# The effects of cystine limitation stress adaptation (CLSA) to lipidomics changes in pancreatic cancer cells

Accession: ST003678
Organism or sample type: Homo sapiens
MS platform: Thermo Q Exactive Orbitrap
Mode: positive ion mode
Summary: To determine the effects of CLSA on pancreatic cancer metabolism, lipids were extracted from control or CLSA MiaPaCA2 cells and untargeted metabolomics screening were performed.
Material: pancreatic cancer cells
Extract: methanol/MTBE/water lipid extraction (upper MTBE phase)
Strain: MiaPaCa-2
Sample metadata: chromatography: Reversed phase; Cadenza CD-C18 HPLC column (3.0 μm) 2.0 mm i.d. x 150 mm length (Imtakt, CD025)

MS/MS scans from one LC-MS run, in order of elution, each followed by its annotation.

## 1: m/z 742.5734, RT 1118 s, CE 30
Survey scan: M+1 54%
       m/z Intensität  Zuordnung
    86.097        6.4  C5H12N+
   184.073      100.0 C5H15NO4P+
Which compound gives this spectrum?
ether phosphatidylcholine; PC O-34:3; C42H80NO7P; [M+H]+.

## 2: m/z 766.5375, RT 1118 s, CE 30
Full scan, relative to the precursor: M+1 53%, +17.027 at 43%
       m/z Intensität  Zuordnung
    67.055       46.4    C5H7+
    69.071       45.3    C5H9+
    81.071       66.5    C6H9+
    83.086       40.5   C6H11+
    91.055       39.3    C7H7+
    93.070       33.3    C7H9+
    95.086       81.6   C7H11+
    97.102       32.6   C7H13+
   105.070       29.4    C8H9+
   109.102       42.1   C8H13+
   119.086       37.2   C9H11+
   121.101       33.2   C9H13+
   184.073       52.4 C5H15NO4P+
   339.289      100.0 C21H39O3+
Identity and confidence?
Ion formula C43H77NO8P+; adduct and structure open. Class: Glycerophospholipids.

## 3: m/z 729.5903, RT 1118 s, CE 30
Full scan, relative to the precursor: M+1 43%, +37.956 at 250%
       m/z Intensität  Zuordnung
    86.097        6.2  C5H12N+
   184.073      100.0 C5H15NO4P+
What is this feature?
SM 36:2;O2, C41H81N2O6P, [M+H]+; sphingomyelin by its class-specific fragments. Only the total of carbons and double bonds is known.

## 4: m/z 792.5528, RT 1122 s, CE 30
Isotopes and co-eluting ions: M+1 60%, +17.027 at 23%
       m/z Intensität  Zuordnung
    67.055       53.0    C5H7+
    69.071       41.4    C5H9+
    79.055       28.7    C6H7+
    81.071       66.7    C6H9+
    83.086       41.1   C6H11+
    91.055       36.8    C7H7+
    93.070       41.6    C7H9+
    95.086       76.1   C7H11+
    97.102       31.9   C7H13+
   109.102       38.9   C8H13+
   121.101       36.4   C9H13+
   131.086       30.9  C10H11+
   184.073      100.0 C5H15NO4P+
   651.535       57.3 C43H71O4+
Identity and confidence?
Ion formula C45H79NO8P+; adduct and structure open. Class: Glycerophospholipids.

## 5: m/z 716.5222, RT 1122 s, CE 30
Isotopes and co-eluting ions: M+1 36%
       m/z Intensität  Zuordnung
    67.055       16.7    C5H7+
    69.071       18.3    C5H9+
    81.071       24.3    C6H9+
    83.086       20.3   C6H11+
    95.086       29.7   C7H11+
    97.102       18.4   C7H13+
   109.102       15.8   C8H13+
   111.117        9.6   C8H15+
   121.101       16.5   C9H13+
   123.117        9.6   C9H15+
   135.117       15.1  C10H15+
   184.073      100.0 C5H15NO4P+
   237.221       11.4 C16H29O+
   575.503       49.3 C37H67O4+
Best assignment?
Ion formula C39H75NO8P+; adduct and structure open. Class: Glycerophospholipids.

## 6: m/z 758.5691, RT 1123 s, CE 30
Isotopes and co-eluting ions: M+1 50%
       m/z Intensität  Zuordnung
    86.097        5.8  C5H12N+
   184.073      100.0 C5H15NO4P+
What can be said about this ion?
PC 34:2, C42H80NO8P, [M+H]+; phosphatidylcholine by its class-specific fragments.

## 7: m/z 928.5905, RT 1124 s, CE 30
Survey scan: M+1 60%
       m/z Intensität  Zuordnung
    67.055       38.5    C5H7+
    71.086       50.1   C5H11+
    79.055       36.2    C6H7+
    81.071       60.8    C6H9+
    85.102       40.6   C6H13+
    91.055       45.7    C7H7+
    93.070       38.8    C7H9+
    95.086       69.6   C7H11+
   105.070       28.0    C8H9+
   109.102       41.7   C8H13+
   119.086       32.1   C9H11+
   131.086       36.6  C10H11+
   341.305       27.2 C21H41O3+
   651.534      100.0
Best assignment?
Level 3: PI 40:6 | C49H83O13P | [M+NH4]+.

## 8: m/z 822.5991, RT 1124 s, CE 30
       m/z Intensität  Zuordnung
    86.097        7.8  C5H12N+
   184.073      100.0 C5H15NO4P+
   185.077        6.4
   186.078        3.3
Identity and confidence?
Ion formula C47H85NO8P+; adduct and structure open. Class: Glycerophospholipids.

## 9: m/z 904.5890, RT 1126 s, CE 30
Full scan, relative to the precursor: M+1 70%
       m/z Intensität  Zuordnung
    67.055       29.8    C5H7+
    69.071       22.7    C5H9+
    71.086       22.3   C5H11+
    81.071       40.0    C6H9+
    83.086       34.1   C6H11+
    93.070       39.5    C7H9+
    95.086       51.4   C7H11+
    97.102       23.0   C7H13+
   107.086       27.0   C8H11+
   109.102       31.9   C8H13+
   121.101       32.1   C9H13+
   135.117       24.8  C10H15+
   339.289      100.0 C21H39O3+
   627.534       71.5 C41H71O4+
Identity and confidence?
PI 38:4, C47H83O13P, [M+NH4]+; phosphatidylinositol by its class-specific fragments.

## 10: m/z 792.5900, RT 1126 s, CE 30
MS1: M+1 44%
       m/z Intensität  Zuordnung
    81.070        3.5
    86.097        6.6  C5H12N+
    95.086        4.0   C7H11+
   184.073      100.0 C5H15NO4P+
Best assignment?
Level 3: PC O-38:6 | C46H82NO7P | [M+H]+.

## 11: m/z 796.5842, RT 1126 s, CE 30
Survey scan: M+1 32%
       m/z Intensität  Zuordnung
    86.097        7.4  C5H12N+
   184.073      100.0 C5H15NO4P+
Which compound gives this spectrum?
Ion formula C45H83NO8P+; adduct and structure open. Class: Glycerophospholipids.

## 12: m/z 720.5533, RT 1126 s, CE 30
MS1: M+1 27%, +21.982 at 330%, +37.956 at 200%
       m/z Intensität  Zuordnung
    86.097        5.2  C5H12N+
   184.073      100.0 C5H15NO4P+
Best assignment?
phosphatidylcholine; PC 31:0; C39H78NO8P; [M+H]+.

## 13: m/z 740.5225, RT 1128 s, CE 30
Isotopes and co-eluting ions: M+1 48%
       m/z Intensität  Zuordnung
    57.071       40.6    C4H9+
    67.055       25.2    C5H7+
    71.086       38.0   C5H11+
    81.070       36.3    C6H9+
    83.086       24.1   C6H11+
    85.102       28.0   C6H13+
    91.055       26.9    C7H7+
    95.086       47.8   C7H11+
   105.070       19.4    C8H9+
   109.101       25.6   C8H13+
   119.086       27.5   C9H11+
   203.179       19.7  C15H23+
   313.273      100.0 C19H37O3+
   599.503       23.9 C39H67O4+
What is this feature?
Ion formula C41H75NO8P+; adduct and structure open. Class: Glycerophospholipids.

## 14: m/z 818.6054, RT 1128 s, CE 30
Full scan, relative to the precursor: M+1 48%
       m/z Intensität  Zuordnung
    86.097        6.9  C5H12N+
   184.073      100.0 C5H15NO4P+
Annotation?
[M+H]+ of PC O-40:7, C48H84NO7P (rule-based lipid annotation).

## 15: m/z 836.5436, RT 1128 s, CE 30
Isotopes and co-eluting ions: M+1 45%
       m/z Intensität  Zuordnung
    67.055       41.0    C5H7+
    71.086       49.7   C5H11+
    79.055       32.6    C6H7+
    81.070       52.3    C6H9+
    85.102       37.6   C6H13+
    91.055       41.4    C7H7+
    93.070       35.8    C7H9+
    95.086       58.2   C7H11+
   105.070       24.5    C8H9+
   109.102       35.6   C8H13+
   119.086       23.7   C9H11+
   131.086       30.0  C10H11+
   184.073      100.0
   651.535       37.6
Identity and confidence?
PS 40:6, C46H78NO10P, [M+H]+; phosphatidylserine by its class-specific fragments.

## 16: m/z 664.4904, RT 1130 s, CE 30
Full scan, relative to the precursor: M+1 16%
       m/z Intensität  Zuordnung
    57.071       54.2    C4H9+
    69.071       16.8    C5H9+
    71.086       54.4   C5H11+
    81.071       33.7    C6H9+
    83.086       22.3   C6H11+
    85.102       39.6   C6H13+
    95.086       49.7   C7H11+
    97.102       21.5   C7H13+
   109.102       35.4   C8H13+
   123.117       23.5   C9H15+
   211.206       23.6 C14H27O+
   239.237       15.2 C16H31O+
   496.269       19.8
   523.472      100.0 C33H63O4+
Identity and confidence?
phosphatidylethanolamine; PE 30:0; C35H70NO8P; [M+H]+. Only the total of carbons and double bonds is known.

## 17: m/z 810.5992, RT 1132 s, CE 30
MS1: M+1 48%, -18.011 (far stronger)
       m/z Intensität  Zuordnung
    86.097        6.8  C5H12N+
   184.073      100.0 C5H15NO4P+
Which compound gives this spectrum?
Lipid: PC 38:4 (C46H84NO8P, [M+H]+).

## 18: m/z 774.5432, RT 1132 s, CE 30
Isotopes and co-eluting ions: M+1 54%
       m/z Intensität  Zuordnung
    67.055       77.4    C5H7+
    79.055       62.3    C6H7+
    81.071       71.2    C6H9+
    91.055       63.4    C7H7+
    93.070       76.1    C7H9+
    95.086       65.3   C7H11+
   105.070       41.4    C8H9+
   107.086       40.2   C8H11+
   119.086       42.3   C9H11+
   121.101       31.3   C9H13+
   131.086       33.1  C10H11+
   292.300       38.4 C20H38N+
   385.274      100.0 C25H37O3+
   390.277       45.1 C20H41NO4P+
What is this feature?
Tentative composition C45H77NO7P+. Class: Glycerophospholipids.

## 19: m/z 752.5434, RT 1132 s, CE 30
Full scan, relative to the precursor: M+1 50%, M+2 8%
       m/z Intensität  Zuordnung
    57.071       25.3    C4H9+
    67.055       14.0    C5H7+
    69.071       22.4    C5H9+
    71.086       25.1   C5H11+
    81.071       33.2    C6H9+
    83.086       32.3   C6H11+
    85.102       17.7   C6H13+
    95.086       41.7   C7H11+
    97.102       19.4   C7H13+
   109.102       25.4   C8H13+
   123.117       13.0   C9H15+
   135.117       12.2  C10H15+
   239.237       14.3 C16H31O+
   563.504      100.0 C36H67O4+
What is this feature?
Fragments are those of a phosphatidylglycerol (or its isomer BMP). Mass fits PG 33:1, C39H75O10P, as [M+NH4]+. Only the total of carbons and double bonds is known.

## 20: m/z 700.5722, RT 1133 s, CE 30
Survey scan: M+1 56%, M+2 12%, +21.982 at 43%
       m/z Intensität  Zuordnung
   252.269       11.1 C17H34N+
   264.268      100.0 C18H34N+
   282.279       12.4 C18H36NO+
What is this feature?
HexCer 18:1;O2/16:0, C40H77NO8, [M+H]+; hexosylceramide by its class-specific fragments. Double-bond positions are not determined.

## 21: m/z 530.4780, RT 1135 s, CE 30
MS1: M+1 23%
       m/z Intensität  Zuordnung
    57.071       44.0    C4H9+
    71.086       44.8   C5H11+
    81.071       27.0    C6H9+
    83.086       11.2   C6H11+
    85.102       21.1   C6H13+
    95.086       46.7   C7H11+
    97.102       13.4   C7H13+
   102.128       13.2
   109.102       28.5   C8H13+
   111.117       12.0   C8H15+
   123.117       11.2   C9H15+
   211.206       36.8 C14H27O+
   285.242      100.0 C17H33O3+
   495.441       63.5 C31H59O4+ (H2O + NH3 lost)
What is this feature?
Ion formula C31H64NO5+; adduct and structure open. Class: Glycerolipids.

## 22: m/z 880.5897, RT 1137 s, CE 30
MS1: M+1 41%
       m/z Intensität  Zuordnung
    67.055       17.1    C5H7+
    69.071       24.7    C5H9+
    81.070       31.3    C6H9+
    83.086       27.4   C6H11+
    95.086       43.5   C7H11+
    97.102       23.5   C7H13+
   109.101       28.5   C8H13+
   111.117       10.5   C8H15+
   121.101       17.7   C9H13+
   123.117        9.4   C9H15+
   135.117       19.7  C10H15+
   149.133       10.5  C11H17+
   265.252       27.8 C18H33O+
   603.535      100.0 C39H71O4+
Best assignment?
[M+NH4]+ of PI 36:2, C45H83O13P (rule-based lipid annotation). Only the total of carbons and double bonds is known.

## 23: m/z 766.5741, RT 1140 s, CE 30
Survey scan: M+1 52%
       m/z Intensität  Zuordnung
    86.097        7.0  C5H12N+
   184.073      100.0 C5H15NO4P+
What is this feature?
[M+H]+ of PC O-36:5, C44H80NO7P (rule-based lipid annotation). Only the total of carbons and double bonds is known.

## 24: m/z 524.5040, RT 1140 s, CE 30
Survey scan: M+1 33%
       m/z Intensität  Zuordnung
   238.253       11.5 C16H32N+
   250.253      100.0 C17H32N+
   264.268       16.9 C18H34N+
   268.263       14.9 C17H34NO+
Identity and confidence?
Likely formula C33H65NO3 ([M+H]+, ion C33H66NO3+). Class: Sphingolipids.

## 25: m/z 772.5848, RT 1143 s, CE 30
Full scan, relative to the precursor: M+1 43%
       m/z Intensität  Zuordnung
    86.097        5.7  C5H12N+
   184.073      100.0 C5H15NO4P+
What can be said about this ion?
Likely formula C43H82NO8P ([M+H]+, ion C43H83NO8P+). Class: Glycerophospholipids.

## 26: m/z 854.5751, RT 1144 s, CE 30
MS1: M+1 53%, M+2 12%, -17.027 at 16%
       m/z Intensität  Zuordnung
    67.055       12.7    C5H7+
    69.071       16.3    C5H9+
    71.086       21.4   C5H11+
    81.070       25.9    C6H9+
    83.086       24.9   C6H11+
    85.102       17.6   C6H13+
    95.086       40.2   C7H11+
    97.102       18.8   C7H13+
   109.101       25.2   C8H13+
   111.117        8.5   C8H15+
   123.117       10.9   C9H15+
   239.237       13.9 C16H31O+
   265.252       15.8 C18H33O+
   577.519      100.0 C37H69O4+
What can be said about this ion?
[M+NH4]+ of PI 34:1, C43H81O13P (rule-based lipid annotation).

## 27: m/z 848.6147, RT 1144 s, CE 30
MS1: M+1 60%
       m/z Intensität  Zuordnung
    86.097        7.1  C5H12N+
   184.073      100.0 C5H15NO4P+
What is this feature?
Ion formula C49H87NO8P+; adduct and structure open. Class: Glycerophospholipids.

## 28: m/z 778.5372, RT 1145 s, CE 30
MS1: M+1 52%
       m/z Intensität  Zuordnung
    57.071      100.0    C4H9+
    67.055       61.7    C5H7+
    69.071       62.8    C5H9+
    71.086       94.4   C5H11+
    81.071       73.7    C6H9+
    83.086       73.1   C6H11+
    85.102       60.1   C6H13+
    91.055       48.6    C7H7+
    93.070       42.5    C7H9+
    95.086       71.3   C7H11+
    97.102       62.0   C7H13+
   109.102       42.1   C8H13+
   184.073       84.6 C5H15NO4P+
   637.519       57.3 C42H69O4+
What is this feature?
Ion formula C44H77NO8P+; adduct and structure open. Class: Glycerophospholipids.

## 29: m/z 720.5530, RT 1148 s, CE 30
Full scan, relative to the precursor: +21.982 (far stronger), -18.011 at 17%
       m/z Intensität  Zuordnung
    57.071       25.1    C4H9+
    67.055       12.7    C5H7+
    69.071       19.4    C5H9+
    71.086       22.8   C5H11+
    81.071       33.1    C6H9+
    83.086       26.4   C6H11+
    85.102       22.6   C6H13+
    95.086       39.5   C7H11+
    97.102       20.6   C7H13+
   109.102       28.0   C8H13+
   135.117       14.7  C10H15+
   184.073       71.6 C5H15NO4P+
   185.077       23.1
   563.504      100.0 C36H67O4+
Identity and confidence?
Level 3: PC 31:0 | C39H78NO8P | [M+H]+.

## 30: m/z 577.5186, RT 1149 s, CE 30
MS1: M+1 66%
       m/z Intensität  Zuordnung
    55.055       16.8    C4H7+
    57.071       83.0    C4H9+
    67.055       34.8    C5H7+
    69.071       56.1    C5H9+
    71.086       70.7   C5H11+
    81.071       69.5    C6H9+
    83.086       69.5   C6H11+
    85.102       46.8   C6H13+
    95.086      100.0   C7H11+
    97.102       44.1   C7H13+
   109.102       54.7   C8H13+
   121.101       21.0   C9H13+
   123.117       25.5   C9H15+
   135.117       18.3  C10H15+
What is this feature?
Tentative composition C37H69O4+.
